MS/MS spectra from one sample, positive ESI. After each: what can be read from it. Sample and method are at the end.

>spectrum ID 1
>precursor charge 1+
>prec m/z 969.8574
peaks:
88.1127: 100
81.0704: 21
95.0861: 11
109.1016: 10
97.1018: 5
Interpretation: Ion formula C61H113N2O6+; adduct and structure open. Another ion of the same compound would help confirm this. (p = 0.94). Observed at 800 s.
Peak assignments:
  81.0704 = C6H9+
  88.1127 = C5H14N+
  95.0861 = C7H11+
  97.1018 = C7H13+
  109.1016 = C8H13+

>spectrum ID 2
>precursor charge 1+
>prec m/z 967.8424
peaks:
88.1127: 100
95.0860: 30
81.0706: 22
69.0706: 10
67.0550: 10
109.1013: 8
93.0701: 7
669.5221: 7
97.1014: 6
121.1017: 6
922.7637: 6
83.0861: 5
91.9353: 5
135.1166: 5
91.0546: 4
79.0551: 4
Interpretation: Ion formula C61H111N2O6+; adduct and structure open. Another ion of the same compound would help confirm this. (p = 0.93). Observed at 790 s.
Peak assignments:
  67.0550 = C5H7+
  69.0706 = C5H9+
  79.0551 = C6H7+
  81.0706 = C6H9+
  83.0861 = C6H11+
  88.1127 = C5H14N+
  91.0546 = C7H7+
  93.0701 = C7H9+
  95.0860 = C7H11+
  97.1014 = C7H13+
  109.1013 = C8H13+
  121.1017 = C9H13+
  135.1166 = C10H15+
  669.5221 = C41H69N2O5+

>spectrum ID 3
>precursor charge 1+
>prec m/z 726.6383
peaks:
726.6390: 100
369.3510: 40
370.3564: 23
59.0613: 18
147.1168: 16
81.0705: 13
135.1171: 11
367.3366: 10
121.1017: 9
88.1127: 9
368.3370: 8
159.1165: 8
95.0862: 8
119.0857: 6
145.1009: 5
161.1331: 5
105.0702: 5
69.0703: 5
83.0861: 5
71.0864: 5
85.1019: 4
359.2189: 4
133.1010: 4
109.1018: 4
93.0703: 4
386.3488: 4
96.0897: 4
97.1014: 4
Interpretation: Ion formula C47H84NO4+; adduct and structure open. Class: Steroids and steroid derivatives. (p = 0.92). Observed at 686 s.
Peak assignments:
  69.0703 = C5H9+
  71.0864 = C5H11+
  81.0705 = C6H9+
  83.0861 = C6H11+
  85.1019 = C6H13+
  93.0703 = C7H9+
  95.0862 = C7H11+
  97.1014 = C7H13+
  105.0702 = C8H9+
  109.1018 = C8H13+
  119.0857 = C9H11+
  121.1017 = C9H13+
  133.1010 = C10H13+
  135.1171 = C10H15+
  145.1009 = C11H13+
  147.1168 = C11H15+
  159.1165 = C12H15+
  161.1331 = C12H17+
  367.3366 = C27H43+
  369.3510 = C27H45+
  726.6390 = C47H84NO4+ (precursor)

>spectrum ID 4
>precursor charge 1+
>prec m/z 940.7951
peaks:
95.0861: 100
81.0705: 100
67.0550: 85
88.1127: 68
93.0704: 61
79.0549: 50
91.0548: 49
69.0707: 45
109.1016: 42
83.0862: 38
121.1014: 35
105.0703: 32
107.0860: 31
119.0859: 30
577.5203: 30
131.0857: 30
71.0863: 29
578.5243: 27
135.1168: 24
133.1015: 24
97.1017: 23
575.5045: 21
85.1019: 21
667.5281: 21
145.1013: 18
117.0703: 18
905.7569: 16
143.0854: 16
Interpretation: Ion formula C57H107NNaO7+; adduct and structure open. Another ion of the same compound would help confirm this. (p = 0.94). Observed at 732 s.
Peak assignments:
  67.0550 = C5H7+
  69.0707 = C5H9+
  71.0863 = C5H11+
  79.0549 = C6H7+
  81.0705 = C6H9+
  83.0862 = C6H11+
  85.1019 = C6H13+
  88.1127 = C5H14N+
  91.0548 = C7H7+
  93.0704 = C7H9+
  95.0861 = C7H11+
  97.1017 = C7H13+
  105.0703 = C8H9+
  107.0860 = C8H11+
  109.1016 = C8H13+
  117.0703 = C9H9+
  119.0859 = C9H11+
  121.1014 = C9H13+
  131.0857 = C10H11+
  133.1015 = C10H13+
  135.1168 = C10H15+
  143.0854 = C11H11+
  145.1013 = C11H13+
  667.5281 = C41H72NaO5+

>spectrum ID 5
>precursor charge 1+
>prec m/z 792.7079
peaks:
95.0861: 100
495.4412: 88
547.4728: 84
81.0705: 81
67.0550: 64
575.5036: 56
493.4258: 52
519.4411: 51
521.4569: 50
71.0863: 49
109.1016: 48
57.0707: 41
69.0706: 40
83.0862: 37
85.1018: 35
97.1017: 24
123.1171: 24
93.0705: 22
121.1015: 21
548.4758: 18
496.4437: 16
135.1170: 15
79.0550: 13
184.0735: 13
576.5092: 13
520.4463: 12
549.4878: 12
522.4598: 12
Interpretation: Ion formula C49H94NO6+; adduct and structure open. (p = 0.99). Observed at 745 s.
Peak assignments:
  57.0707 = C4H9+
  67.0550 = C5H7+
  69.0706 = C5H9+
  71.0863 = C5H11+
  79.0550 = C6H7+
  81.0705 = C6H9+
  83.0862 = C6H11+
  85.1018 = C6H13+
  93.0705 = C7H9+
  95.0861 = C7H11+
  97.1017 = C7H13+
  109.1016 = C8H13+
  121.1015 = C9H13+
  123.1171 = C9H15+
  135.1170 = C10H15+
  493.4258 = C31H57O4+
  495.4412 = C31H59O4+
  519.4411 = C33H59O4+
  521.4569 = C33H61O4+
  547.4728 = C35H63O4+
  549.4878 = C35H65O4+
  575.5036 = C37H67O4+

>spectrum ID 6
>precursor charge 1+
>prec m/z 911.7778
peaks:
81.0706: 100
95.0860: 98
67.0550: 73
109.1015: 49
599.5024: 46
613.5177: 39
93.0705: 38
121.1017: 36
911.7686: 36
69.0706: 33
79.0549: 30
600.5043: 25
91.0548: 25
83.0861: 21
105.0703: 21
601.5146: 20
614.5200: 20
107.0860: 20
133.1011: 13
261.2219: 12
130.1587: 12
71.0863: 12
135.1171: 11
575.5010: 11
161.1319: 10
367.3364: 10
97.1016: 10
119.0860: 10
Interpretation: Ion formula C57H103N2O6+; adduct and structure open. Another ion of the same compound would help confirm this. (p = 0.96). Observed at 759 s.
Peak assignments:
  67.0550 = C5H7+
  69.0706 = C5H9+
  71.0863 = C5H11+
  79.0549 = C6H7+
  81.0706 = C6H9+
  83.0861 = C6H11+
  91.0548 = C7H7+
  93.0705 = C7H9+
  95.0860 = C7H11+
  97.1016 = C7H13+
  105.0703 = C8H9+
  107.0860 = C8H11+
  109.1015 = C8H13+
  119.0860 = C9H11+
  121.1017 = C9H13+
  130.1587 = C8H20N+
  133.1011 = C10H13+
  135.1171 = C10H15+
  161.1319 = C12H17+
  261.2219 = C18H29O+
  367.3364 = C27H43+
  575.5010 = C32H67N2O6+
  600.5043 = C38H66NO4+
  601.5146 = C34H69N2O6+

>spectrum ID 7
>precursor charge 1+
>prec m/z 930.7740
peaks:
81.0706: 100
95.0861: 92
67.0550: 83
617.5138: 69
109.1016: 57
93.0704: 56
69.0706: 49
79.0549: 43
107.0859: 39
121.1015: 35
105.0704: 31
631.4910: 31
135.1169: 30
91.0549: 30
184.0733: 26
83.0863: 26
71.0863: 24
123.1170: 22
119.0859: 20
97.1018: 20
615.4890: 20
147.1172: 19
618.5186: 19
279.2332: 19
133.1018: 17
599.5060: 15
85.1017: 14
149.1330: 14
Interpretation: Ion formula C57H104NO8+; adduct and structure open. Class: Glycerolipids. (p = 0.94). Observed at 682 s.
Peak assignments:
  67.0550 = C5H7+
  69.0706 = C5H9+
  71.0863 = C5H11+
  79.0549 = C6H7+
  81.0706 = C6H9+
  83.0863 = C6H11+
  85.1017 = C6H13+
  91.0549 = C7H7+
  93.0704 = C7H9+
  95.0861 = C7H11+
  97.1018 = C7H13+
  105.0704 = C8H9+
  107.0859 = C8H11+
  109.1016 = C8H13+
  119.0859 = C9H11+
  121.1015 = C9H13+
  123.1170 = C9H15+
  133.1018 = C10H13+
  135.1169 = C10H15+
  147.1172 = C11H15+
  149.1330 = C11H17+
  279.2332 = C18H31O2+
  599.5060 = C39H67O4+
  617.5138 = C39H69O5+
  631.4910 = C39H67O6+

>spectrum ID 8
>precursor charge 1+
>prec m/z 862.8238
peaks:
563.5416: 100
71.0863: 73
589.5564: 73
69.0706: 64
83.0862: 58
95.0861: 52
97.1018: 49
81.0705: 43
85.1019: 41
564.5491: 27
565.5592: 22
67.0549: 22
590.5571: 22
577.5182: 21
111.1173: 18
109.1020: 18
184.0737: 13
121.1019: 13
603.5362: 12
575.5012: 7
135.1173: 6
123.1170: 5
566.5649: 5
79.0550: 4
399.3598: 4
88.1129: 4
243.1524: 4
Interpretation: Ion formula C55H108NO5+; adduct and structure open. (p = 1.00). Observed at 819 s.
Peak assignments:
  67.0549 = C5H7+
  69.0706 = C5H9+
  71.0863 = C5H11+
  79.0550 = C6H7+
  81.0705 = C6H9+
  83.0862 = C6H11+
  85.1019 = C6H13+
  95.0861 = C7H11+
  97.1018 = C7H13+
  109.1020 = C8H13+
  111.1173 = C8H15+
  121.1019 = C9H13+
  123.1170 = C9H15+
  135.1173 = C10H15+
  563.5416 = C37H71O3+
  565.5592 = C37H73O3+
  577.5182 = C37H69O4+
  589.5564 = C39H73O3+

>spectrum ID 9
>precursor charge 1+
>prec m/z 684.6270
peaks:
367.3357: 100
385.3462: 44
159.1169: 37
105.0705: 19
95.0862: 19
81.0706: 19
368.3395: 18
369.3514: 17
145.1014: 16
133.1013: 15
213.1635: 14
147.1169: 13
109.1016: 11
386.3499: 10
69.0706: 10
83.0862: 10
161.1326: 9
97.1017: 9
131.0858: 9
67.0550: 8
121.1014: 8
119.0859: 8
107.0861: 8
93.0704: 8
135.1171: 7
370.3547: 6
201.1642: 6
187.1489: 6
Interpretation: Likely formula C45H78O3 ([M+NH4]+, ion C45H82NO3+). Class: Steroids and steroid derivatives. (p = 0.97). Observed at 758 s.
Peak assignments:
  67.0550 = C5H7+
  69.0706 = C5H9+
  81.0706 = C6H9+
  83.0862 = C6H11+
  93.0704 = C7H9+
  95.0862 = C7H11+
  97.1017 = C7H13+
  105.0705 = C8H9+
  107.0861 = C8H11+
  109.1016 = C8H13+
  119.0859 = C9H11+
  121.1014 = C9H13+
  131.0858 = C10H11+
  133.1013 = C10H13+
  135.1171 = C10H15+
  145.1014 = C11H13+
  147.1169 = C11H15+
  159.1169 = C12H15+
  161.1326 = C12H17+
  187.1489 = C14H19+
  201.1642 = C15H21+
  213.1635 = C16H21+
  367.3357 = C27H43+
  369.3514 = C27H45+
  385.3462 = C27H45O+
Ranked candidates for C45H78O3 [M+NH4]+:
  CCCCCCCCC=CCCCCCCCC(=O)OC1C=C2CC(O)CCC2(C)C2CCC3(C)C(C(C)CCCC(C)C)CCC3C12: 5%
  CCCCCCCCC=CCCCCCCCC(=O)OC1CC(O)CC2=CCC3C4CCC(C(C)CCCC(C)C)C4(C)CCC3C21C: 4%
  CCCCCCCCC=CCCCCCCCC(=O)OC1CCC2(C)C(=CC(O)C3C2CCC2(C)C(C(C)CCCC(C)C)CCC32)C1: 4%
  not listed: 87%

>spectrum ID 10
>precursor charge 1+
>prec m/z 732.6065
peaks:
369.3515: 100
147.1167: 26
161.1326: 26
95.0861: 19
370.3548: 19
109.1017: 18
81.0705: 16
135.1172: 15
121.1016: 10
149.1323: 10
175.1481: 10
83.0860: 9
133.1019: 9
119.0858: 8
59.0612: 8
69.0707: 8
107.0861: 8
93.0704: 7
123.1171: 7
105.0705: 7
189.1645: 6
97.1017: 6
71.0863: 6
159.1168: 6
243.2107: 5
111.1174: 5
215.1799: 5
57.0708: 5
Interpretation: Ion formula C47H83KNO2+; adduct and structure open. Another ion of the same compound would help confirm this. (p = 0.92). Observed at 807 s.
Peak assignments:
  57.0708 = C4H9+
  69.0707 = C5H9+
  71.0863 = C5H11+
  81.0705 = C6H9+
  83.0860 = C6H11+
  93.0704 = C7H9+
  95.0861 = C7H11+
  97.1017 = C7H13+
  105.0705 = C8H9+
  107.0861 = C8H11+
  109.1017 = C8H13+
  111.1174 = C8H15+
  119.0858 = C9H11+
  121.1016 = C9H13+
  123.1171 = C9H15+
  133.1019 = C10H13+
  135.1172 = C10H15+
  147.1167 = C11H15+
  149.1323 = C11H17+
  159.1168 = C12H15+
  161.1326 = C12H17+
  175.1481 = C13H19+
  189.1645 = C14H21+
  215.1799 = C16H23+
  243.2107 = C18H27+
  369.3515 = C27H45+

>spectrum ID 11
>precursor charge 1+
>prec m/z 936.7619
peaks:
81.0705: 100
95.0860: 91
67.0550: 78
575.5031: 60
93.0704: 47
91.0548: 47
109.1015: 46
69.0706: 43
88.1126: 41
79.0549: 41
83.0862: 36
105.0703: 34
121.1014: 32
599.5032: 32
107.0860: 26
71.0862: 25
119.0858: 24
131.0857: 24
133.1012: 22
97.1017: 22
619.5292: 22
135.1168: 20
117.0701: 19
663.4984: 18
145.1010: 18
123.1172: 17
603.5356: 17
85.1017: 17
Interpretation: Ion formula C57H103NNaO7+; adduct and structure open. Another ion of the same compound would help confirm this. (p = 0.90). Observed at 713 s.
Peak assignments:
  67.0550 = C5H7+
  69.0706 = C5H9+
  71.0862 = C5H11+
  79.0549 = C6H7+
  81.0705 = C6H9+
  83.0862 = C6H11+
  85.1017 = C6H13+
  88.1126 = C5H14N+
  91.0548 = C7H7+
  93.0704 = C7H9+
  95.0860 = C7H11+
  97.1017 = C7H13+
  105.0703 = C8H9+
  107.0860 = C8H11+
  109.1015 = C8H13+
  117.0701 = C9H9+
  119.0858 = C9H11+
  121.1014 = C9H13+
  123.1172 = C9H15+
  131.0857 = C10H11+
  133.1012 = C10H13+
  135.1168 = C10H15+
  145.1010 = C11H13+
  663.4984 = C41H68NaO5+

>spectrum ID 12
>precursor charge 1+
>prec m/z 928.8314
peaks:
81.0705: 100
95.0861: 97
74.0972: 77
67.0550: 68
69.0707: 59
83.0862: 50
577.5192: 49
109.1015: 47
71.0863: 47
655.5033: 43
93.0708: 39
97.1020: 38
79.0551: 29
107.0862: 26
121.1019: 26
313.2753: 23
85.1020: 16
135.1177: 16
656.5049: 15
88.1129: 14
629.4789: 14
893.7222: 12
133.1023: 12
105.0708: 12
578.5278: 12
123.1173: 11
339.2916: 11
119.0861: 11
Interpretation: Ion formula C57H111NNaO6+; adduct and structure open. Another ion of the same compound would help confirm this. (p = 0.95). Observed at 823 s.
Peak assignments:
  67.0550 = C5H7+
  69.0707 = C5H9+
  71.0863 = C5H11+
  74.0972 = C4H12N+
  79.0551 = C6H7+
  81.0705 = C6H9+
  83.0862 = C6H11+
  85.1020 = C6H13+
  88.1129 = C5H14N+
  93.0708 = C7H9+
  95.0861 = C7H11+
  97.1020 = C7H13+
  105.0708 = C8H9+
  107.0862 = C8H11+
  109.1015 = C8H13+
  119.0861 = C9H11+
  121.1019 = C9H13+
  123.1173 = C9H15+
  133.1023 = C10H13+
  135.1177 = C10H15+
  313.2753 = C19H37O3+
  339.2916 = C21H39O3+

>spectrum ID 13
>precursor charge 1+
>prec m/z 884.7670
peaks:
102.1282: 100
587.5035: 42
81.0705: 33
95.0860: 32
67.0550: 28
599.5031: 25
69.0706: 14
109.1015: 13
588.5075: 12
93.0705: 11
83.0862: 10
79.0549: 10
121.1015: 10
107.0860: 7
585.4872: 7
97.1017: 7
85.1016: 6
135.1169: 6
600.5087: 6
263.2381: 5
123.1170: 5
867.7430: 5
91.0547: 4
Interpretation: Ion formula C56H102NO6+; adduct and structure open. Class: Glycerolipids. (p = 1.00). Observed at 758 s.
Peak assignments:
  67.0550 = C5H7+
  69.0706 = C5H9+
  79.0549 = C6H7+
  81.0705 = C6H9+
  83.0862 = C6H11+
  85.1016 = C6H13+
  91.0547 = C7H7+
  93.0705 = C7H9+
  95.0860 = C7H11+
  97.1017 = C7H13+
  107.0860 = C8H11+
  109.1015 = C8H13+
  121.1015 = C9H13+
  123.1170 = C9H15+
  135.1169 = C10H15+
  263.2381 = C18H31O+
  585.4872 = C38H65O4+
  587.5035 = C38H67O4+
  599.5031 = C39H67O4+
  867.7430 = C56H99O6+ (loss of NH3)

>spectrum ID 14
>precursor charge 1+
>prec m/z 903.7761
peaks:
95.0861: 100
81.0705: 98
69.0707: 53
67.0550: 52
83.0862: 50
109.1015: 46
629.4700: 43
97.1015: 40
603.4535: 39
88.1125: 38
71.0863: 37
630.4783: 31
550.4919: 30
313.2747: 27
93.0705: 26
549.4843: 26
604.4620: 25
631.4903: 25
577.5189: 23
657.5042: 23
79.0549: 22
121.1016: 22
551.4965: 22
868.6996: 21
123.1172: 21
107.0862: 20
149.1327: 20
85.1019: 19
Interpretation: Ion formula C55H103N2O7+; adduct and structure open. Another ion of the same compound would help confirm this. (p = 0.92). Observed at 715 s.
Peak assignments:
  67.0550 = C5H7+
  69.0707 = C5H9+
  71.0863 = C5H11+
  79.0549 = C6H7+
  81.0705 = C6H9+
  83.0862 = C6H11+
  85.1019 = C6H13+
  88.1125 = C5H14N+
  93.0705 = C7H9+
  95.0861 = C7H11+
  97.1015 = C7H13+
  107.0862 = C8H11+
  109.1015 = C8H13+
  121.1016 = C9H13+
  123.1172 = C9H15+
  149.1327 = C11H17+
  313.2747 = C19H37O3+
  549.4843 = C30H65N2O6+
  603.4535 = C36H61NO6+•
  604.4620 = C36H62NO6+

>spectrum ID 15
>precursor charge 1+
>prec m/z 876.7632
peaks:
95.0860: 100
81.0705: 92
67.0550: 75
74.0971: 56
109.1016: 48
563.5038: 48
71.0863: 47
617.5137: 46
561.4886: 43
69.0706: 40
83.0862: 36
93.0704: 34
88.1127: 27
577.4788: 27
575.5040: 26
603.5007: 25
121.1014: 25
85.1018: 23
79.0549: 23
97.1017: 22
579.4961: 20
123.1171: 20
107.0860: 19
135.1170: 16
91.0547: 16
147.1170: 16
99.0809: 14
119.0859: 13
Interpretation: Ion formula C54H102NO7+; adduct and structure open. Class: Glycerolipids. (p = 0.97). Observed at 724 s.
Peak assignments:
  67.0550 = C5H7+
  69.0706 = C5H9+
  71.0863 = C5H11+
  79.0549 = C6H7+
  81.0705 = C6H9+
  83.0862 = C6H11+
  85.1018 = C6H13+
  91.0547 = C7H7+
  93.0704 = C7H9+
  95.0860 = C7H11+
  97.1017 = C7H13+
  99.0809 = C6H11O+
  107.0860 = C8H11+
  109.1016 = C8H13+
  119.0859 = C9H11+
  121.1014 = C9H13+
  123.1171 = C9H15+
  135.1170 = C10H15+
  147.1170 = C11H15+
  561.4886 = C36H65O4+
  563.5038 = C36H67O4+
  575.5040 = C37H67O4+
  579.4961 = C36H67O5+
  603.5007 = C38H67O5+
  617.5137 = C39H69O5+

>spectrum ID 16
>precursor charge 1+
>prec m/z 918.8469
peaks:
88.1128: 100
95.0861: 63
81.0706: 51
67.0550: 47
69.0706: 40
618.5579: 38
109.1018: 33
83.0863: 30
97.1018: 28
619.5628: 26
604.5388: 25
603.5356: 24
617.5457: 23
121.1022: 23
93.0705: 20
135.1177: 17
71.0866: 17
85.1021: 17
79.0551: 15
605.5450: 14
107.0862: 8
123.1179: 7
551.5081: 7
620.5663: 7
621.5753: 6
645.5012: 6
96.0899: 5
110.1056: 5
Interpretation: Ion formula C58H112NO6+; adduct and structure open. Class: Glycerolipids. (p = 0.98). Observed at 803 s.
Peak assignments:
  67.0550 = C5H7+
  69.0706 = C5H9+
  71.0866 = C5H11+
  79.0551 = C6H7+
  81.0706 = C6H9+
  83.0863 = C6H11+
  85.1021 = C6H13+
  93.0705 = C7H9+
  95.0861 = C7H11+
  97.1018 = C7H13+
  107.0862 = C8H11+
  109.1018 = C8H13+
  121.1022 = C9H13+
  123.1179 = C9H15+
  135.1177 = C10H15+
  551.5081 = C35H67O4+
  603.5356 = C39H71O4+
  618.5579 = C40H74O4+•

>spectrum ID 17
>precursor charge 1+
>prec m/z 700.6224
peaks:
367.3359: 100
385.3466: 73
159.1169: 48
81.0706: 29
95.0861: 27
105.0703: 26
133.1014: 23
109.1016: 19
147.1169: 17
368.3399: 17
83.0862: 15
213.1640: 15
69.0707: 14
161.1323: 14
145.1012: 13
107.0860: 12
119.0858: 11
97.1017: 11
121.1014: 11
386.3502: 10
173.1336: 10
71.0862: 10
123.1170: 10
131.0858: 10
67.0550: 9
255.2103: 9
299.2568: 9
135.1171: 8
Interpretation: Likely formula C45H78O4 ([M+NH4]+, ion C45H82NO4+). (p = 0.96). Observed at 693 s.
Peak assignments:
  67.0550 = C5H7+
  69.0707 = C5H9+
  71.0862 = C5H11+
  81.0706 = C6H9+
  83.0862 = C6H11+
  95.0861 = C7H11+
  97.1017 = C7H13+
  105.0703 = C8H9+
  107.0860 = C8H11+
  109.1016 = C8H13+
  119.0858 = C9H11+
  121.1014 = C9H13+
  123.1170 = C9H15+
  131.0858 = C10H11+
  133.1014 = C10H13+
  135.1171 = C10H15+
  145.1012 = C11H13+
  147.1169 = C11H15+
  159.1169 = C12H15+
  161.1323 = C12H17+
  173.1336 = C13H17+
  213.1640 = C16H21+
  255.2103 = C19H27+
  367.3359 = C27H43+
  385.3466 = C27H45O+
Ranked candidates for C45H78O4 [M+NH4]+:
  CCCCCCCCC1OC1CCCCCCCC(=O)OC1CCC2(C)C3CCC4(C)C(C(C)CCCC(C)C)CCC4C3CC3OC32C1: 25%
  CCCCCCC(O)CC=CCCCCCCCC(=O)OC1CC(O)CC2=CCC3C4CCC(C(C)CCCC(C)C)C4(C)CCC3C21C: 5%
  CCCCCCCCCCCCCC1COC(C(=O)OC2CCC3(C)C(=CCC4C3CCC3(C)C(C(C)CCCC(C)C)CCC43)C2)CO1: 4%
  not listed: 66%

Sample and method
Sample origin: Homo sapiens
Study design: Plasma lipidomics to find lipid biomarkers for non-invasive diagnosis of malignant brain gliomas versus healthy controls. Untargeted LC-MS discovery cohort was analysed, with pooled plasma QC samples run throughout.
Material: plasma
Extract: chloroform/methanol (2:1)
Title: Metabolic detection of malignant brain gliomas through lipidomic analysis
